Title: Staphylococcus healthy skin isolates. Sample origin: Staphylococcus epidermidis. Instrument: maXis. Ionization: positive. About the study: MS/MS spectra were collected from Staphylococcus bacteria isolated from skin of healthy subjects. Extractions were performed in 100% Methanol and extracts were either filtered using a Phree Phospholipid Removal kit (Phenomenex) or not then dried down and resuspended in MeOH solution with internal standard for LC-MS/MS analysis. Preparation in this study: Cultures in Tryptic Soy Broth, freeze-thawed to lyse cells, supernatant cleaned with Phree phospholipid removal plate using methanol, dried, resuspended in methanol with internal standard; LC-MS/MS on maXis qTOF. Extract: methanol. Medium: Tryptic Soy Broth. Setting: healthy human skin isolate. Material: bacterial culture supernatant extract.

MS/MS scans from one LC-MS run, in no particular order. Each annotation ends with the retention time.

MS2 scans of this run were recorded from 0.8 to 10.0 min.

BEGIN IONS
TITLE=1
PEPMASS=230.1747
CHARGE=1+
132.1021 100 C6H14NO2+ (loss of C6H10O)
230.1739 49 precursor
184.1687 28 C11H22NO+ (loss of CH2O2)
86.0979 18 C5H12N+
212.1722 12
181.0964 12
183.1149 6
126.0672 4
189.0683 3
141.1071 3
213.1459 3
133.1046 3
185.1727 3
166.9160 2
END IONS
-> Likely formula C12H23NO3 ([M+H]+, ion C12H24NO3+). Likely class: Carboxylic acids and derivatives. Confidence 0.97. RT 251 s.

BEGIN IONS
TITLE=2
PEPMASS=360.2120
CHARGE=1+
227.1741 100 C12H23N2O2+
199.1808 78 C11H23N2O+
360.2157 35 precursor
247.1320 30 C15H19O3+
116.0708 16 C5H10NO2+
228.1749 14
129.1035 13 C6H13N2O+
358.1968 13
86.0957 10 C5H12N+
227.1064 9 C15H15O2+
110.0697 9 C5H8N3+
133.0588 7 C4H9N2O3+
229.1202 7
176.1189 7 C10H14N3+
244.1266 6 C10H18N3O4+
243.1356 6 C11H19N2O4+
248.1372 5
200.1851 5
197.1269 5 C10H17N2O2+
207.1502 5 C12H19N2O+
209.0949 4
117.0740 4
253.1238 4
226.1118 3
341.2135 3
225.1278 3
200.1566 3
271.1789 3
END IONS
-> Likely formula C16H29N3O6 ([M+H]+, ion C16H30N3O6+). Confidence 0.97. RT 97 s.
Structure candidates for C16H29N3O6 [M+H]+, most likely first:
Leu-Leu-Asp, CC(C)CC(N)C(=O)NC(CC(C)C)C(=O)NC(CC(=O)O)C(=O)O 0.11
Ile-Ile-Asp, CCC(C)C(N)C(=O)NC(C(=O)NC(CC(=O)O)C(=O)O)C(C)CC 0.10
Leu-Ile-Asp, CCC(C)C(NC(=O)C(N)CC(C)C)C(=O)NC(CC(=O)O)C(=O)O 0.10
Ile-Leu-Asp, CCC(C)C(N)C(=O)NC(CC(C)C)C(=O)NC(CC(=O)O)C(=O)O 0.10
not listed 0.59

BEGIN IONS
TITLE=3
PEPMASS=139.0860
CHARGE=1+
139.0856 100 precursor
121.0761 40 C7H9N2+ (loss of H2O)
120.0468 16
END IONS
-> Ion formula C7H11N2O+; adduct and structure open. Confidence 0.90. RT 253 s.

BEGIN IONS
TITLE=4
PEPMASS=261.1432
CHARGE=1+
157.1334 100 C8H17N2O+
261.1459 91 precursor
244.1668 79
185.1274 48 C9H17N2O2+ (loss of C2H4O3)
245.0931 44
167.0808 38 C8H11N2O2+ (loss of C3H10O3)
132.1037 31
198.1131 19 C10H16NO3+ (loss of CH5NO2)
150.0592 17
175.0826 16
86.0955 16 C5H12N+
215.0847 16
133.0306 15
244.1158 15 C11H18NO5+ (loss of NH3)
243.0816 14
203.0858 12
213.0839 11
120.0776 11
214.0959 10
147.1082 10
226.1466 9
244.0860 8
130.0848 8 C6H12NO2+
216.1134 8
246.0841 7
157.0967 7 C7H13N2O2+
188.0708 7
225.1630 7
END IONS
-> Likely formula C11H20N2O5 ([M+H]+, ion C11H21N2O5+). Likely class: Carboxylic acids and derivatives. Confidence 0.95. RT 96 s.

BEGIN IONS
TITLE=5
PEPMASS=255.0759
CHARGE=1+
255.0746 100 precursor
227.0804 89 C13H11N2O2+ (loss of CO)
181.0776 27 C12H9N2+ (loss of C2H2O3)
237.0667 14 C14H9N2O2+ (loss of H2O)
209.0695 13 C13H9N2O+ (loss of CH2O2)
210.0743 11
182.0677 8
228.0866 8
250.0995 4
209.2377 4
238.0200 4
195.1943 3
END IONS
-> Likely formula C14H10N2O3 ([M+H]+, ion C14H11N2O3+). Confidence 0.96. RT 244 s.
Structure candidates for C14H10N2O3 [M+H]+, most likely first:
9H-Pyrido(3,4-b)indole-3-carboxylic acid, 1-acetyl-, CC(=O)c1nc(C(=O)O)cc2c1[nH]c1ccccc12 0.15
O=C(O)c1cc2c([nH]c3ccccc32)c(C=CO)n1 (in silico) 0.05
5-methyl-4-oxo-1H-1,10-phenanthroline-2-carboxylic acid, Cc1cc2cccnc2c2[nH]c(C(=O)O)cc(=O)c12 0.03
not listed 0.77

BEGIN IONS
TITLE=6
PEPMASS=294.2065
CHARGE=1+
221.1179 100 C13H17O3+ (loss of C4H11N)
294.2036 42 precursor
161.0976 30 C11H13O+
277.1773 22 C17H25O3+ (loss of NH3)
222.1285 21
175.1108 19 C12H15O+
203.1092 11
277.1307 8
179.1121 7
82.0163 6
279.1836 6
277.0951 6
239.1248 5
149.0233 5 C8H5O3+
240.1297 4
211.0992 4
245.9632 4
235.1770 4
162.1032 4
219.0970 4
235.9236 3
222.0942 2
END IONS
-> Ion formula C17H28NO3+; adduct and structure open. Confidence 0.94. RT 359 s.

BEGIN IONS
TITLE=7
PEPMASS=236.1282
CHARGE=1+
166.0842 100 C9H12NO2+ (loss of C4H6O)
120.0810 43 C8H10N+
236.1268 33 precursor
167.0914 17
218.1178 11 C13H16NO2+ (loss of H2O)
190.1246 10 C12H16NO+ (loss of CH2O2)
219.1395 8
121.0857 4
103.0584 3
191.1299 3
82.8950 3
166.0158 2
190.0587 2
END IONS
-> Tentative composition C13H18NO3+. Likely class: Carboxylic acids and derivatives. Confidence 0.81. RT 208 s.
Structure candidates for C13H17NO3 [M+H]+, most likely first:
2-(2-methylpropanoylamino)-3-phenylpropanoic acid, CC(C)C(=O)NC(Cc1ccccc1)C(=O)O 0.29
Phe-C4:0, CCCC(=O)NC(Cc1ccccc1)C(=O)O 0.16
not listed 0.55

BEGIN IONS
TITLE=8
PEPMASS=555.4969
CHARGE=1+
299.2578 100 C18H35O3+
313.2704 62 C19H37O3+
537.4856 60 C34H65O4+ (loss of H2O)
538.4892 25
314.2769 22
300.2655 21
271.2256 21 C16H31O3+
299.2199 14 C17H31O4+
341.3055 13 C21H41O3+
123.1193 6
539.4543 4
342.3148 4
109.0988 4
538.4324 4
125.1292 3
286.2476 3
117.0919 3
327.2954 3
272.2389 3
313.3192 3
176.1330 3
285.2365 3
299.0123 3
207.2097 3
211.1586 3
537.3978 3
115.0526 2
225.2227 2
END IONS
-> Likely formula C34H66O5 ([M+H]+, ion C34H67O5+). Likely class: Glycerolipids. Confidence 0.97. RT 548 s.

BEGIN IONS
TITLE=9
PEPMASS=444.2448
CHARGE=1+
244.1295 100 C10H18N3O4+
245.1137 44 C10H17N2O5+
263.1055 22
444.2455 21 precursor
173.1288 11 C8H17N2O2+
442.2629 7
246.1175 5
231.0963 5 C9H15N2O5+
147.0788 5
227.1039 4
230.1145 4
217.1187 4
229.1544 3
199.1078 3
215.1399 3
201.1219 2
329.1804 2
185.1652 2
166.0531 2
END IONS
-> Likely formula C19H33N5O7 ([M+H]+, ion C19H34N5O7+). Confidence 0.94. RT 114 s.

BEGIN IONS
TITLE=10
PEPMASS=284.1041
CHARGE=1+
284.1048 100 precursor
238.0987 32 C14H12N3O+ (loss of CH2O2)
185.0715 25 C11H9N2O+ (loss of C4H5NO2)
167.0626 15
213.0637 14 C12H9N2O2+ (loss of C3H5NO)
186.0731 4
211.0861 3 C13H11N2O+ (loss of C2H3NO2)
226.0553 3
187.0745 3
195.0543 2 C12H7N2O+ (loss of C3H7NO2)
239.1138 2
166.0575 2
215.0160 2
238.1594 2
121.0327 2
214.0253 2
227.0853 2
266.1425 1
END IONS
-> Likely formula C15H13N3O3 ([M+H]+, ion C15H14N3O3+). Confidence 0.96. RT 255 s.
Structure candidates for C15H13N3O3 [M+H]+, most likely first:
2-(9H-pyrido[3,4-b]indole-3-carbonylamino)propanoic acid, CC(NC(=O)c1cc2c(cn1)[nH]c1ccccc12)C(=O)O 0.29
CC(NC(=O)c1nccc2c1[nH]c1ccccc12)C(=O)O (in silico) 0.15
not listed 0.56

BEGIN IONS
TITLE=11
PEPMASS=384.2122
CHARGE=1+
267.1344 100 C13H19N2O4+
215.1384 30 C10H19N2O3+
384.2131 24 precursor
366.2020 15 C18H28N3O5+ (loss of H2O)
207.1117 10 C11H15N2O2+
338.2075 9 C17H28N3O4+ (loss of CH2O2)
239.1398 8 C12H19N2O3+
154.0859 6 C8H12NO2+
268.1397 5
235.1068 5 C12H15N2O3+
216.1401 4
268.0953 4
297.1532 3
367.2038 3
266.1626 3
339.2084 3
239.1703 3
216.0915 2
231.1432 2
267.0710 2
END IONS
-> Likely formula C18H29N3O6 ([M+H]+, ion C18H30N3O6+). Confidence 0.93. RT 218 s.

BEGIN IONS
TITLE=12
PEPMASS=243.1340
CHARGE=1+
243.1335 100 precursor
225.1232 93 C11H17N2O3+ (loss of H2O)
197.1282 67 C10H17N2O2+ (loss of CH2O2)
129.0671 13 C5H9N2O2+
86.0949 12 C5H12N+
226.1324 6
130.0459 6
226.1188 5
201.1182 5
132.1026 5 C6H14NO2+
229.1308 4
84.0455 4 C4H6NO+
217.1299 3
141.0708 3
213.1200 3
199.0534 3
96.0710 3
132.0833 3
101.0687 3
104.0570 2
181.0969 2
224.1709 2
98.0973 2
198.1274 2
199.1232 2
209.0989 2
199.1767 2
116.0792 2
END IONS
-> Likely formula C11H18N2O4 ([M+H]+, ion C11H19N2O4+). Confidence 0.91. RT 128 s.
Structure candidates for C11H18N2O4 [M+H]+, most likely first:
CC(C)CC1NC(=O)C(CCC(=O)O)NC1=O 0.38
Pyroglutamylleucine, CC(C)CC(NC(=O)C1CCC(=O)N1)C(=O)O 0.06
3-(5-butan-2-yl-3,6-dioxopiperazin-2-yl)propanoic acid, CCC(C)C1NC(=O)C(CCC(=O)O)NC1=O 0.06
not listed 0.50

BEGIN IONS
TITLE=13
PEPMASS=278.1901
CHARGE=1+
278.1910 100 precursor
233.1313 15 C18H17+ (loss of C2H7N)
234.1396 7
191.0859 6 C15H11+ (loss of C5H13N)
218.1104 5
117.0722 5
204.0962 3
91.0539 3 C7H7+
179.0858 3 C14H11+ (loss of C6H13N)
205.1039 3
233.0891 2
155.0883 2
178.0796 2
224.1534 2
105.0691 2 C8H9+
206.1086 2
149.0156 2
129.0691 1 C10H9+
141.0554 1
167.0334 1
193.0978 1
141.9342 1
229.0682 1
130.9510 1
258.0203 1
217.0946 1
190.0758 1
END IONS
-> Ion formula C20H24N+; adduct and structure open. Likely class: Dibenzocycloheptenes. Confidence 1.00. RT 247 s.

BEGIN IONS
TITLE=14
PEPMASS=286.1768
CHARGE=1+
116.0713 100 C5H10NO2+
171.1145 22 C8H15N2O2+
143.1183 14 C7H15N2O+
286.1738 11 precursor
129.1019 10 C6H13N2O+
117.0730 8
157.1009 5 C12H13+
86.0949 4 C5H12N+
130.0502 4
132.0993 3
217.0831 3
130.0885 2
171.0808 2
156.0795 2
END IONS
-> Likely formula C13H23N3O4 ([M+H]+, ion C13H24N3O4+). Confidence 0.95. RT 121 s.
Structure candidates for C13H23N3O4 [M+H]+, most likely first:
Ala-Val-Pro, CC(N)C(=O)NC(C(=O)N1CCCC1C(=O)O)C(C)C 0.05
CC(C)CC(N)C(=O)NCC(=O)N1CCCC1C(=O)O 0.05
Gly-Leu-Pro, CC(C)CC(NC(=O)CN)C(=O)N1CCCC1C(=O)O 0.04
not listed 0.86
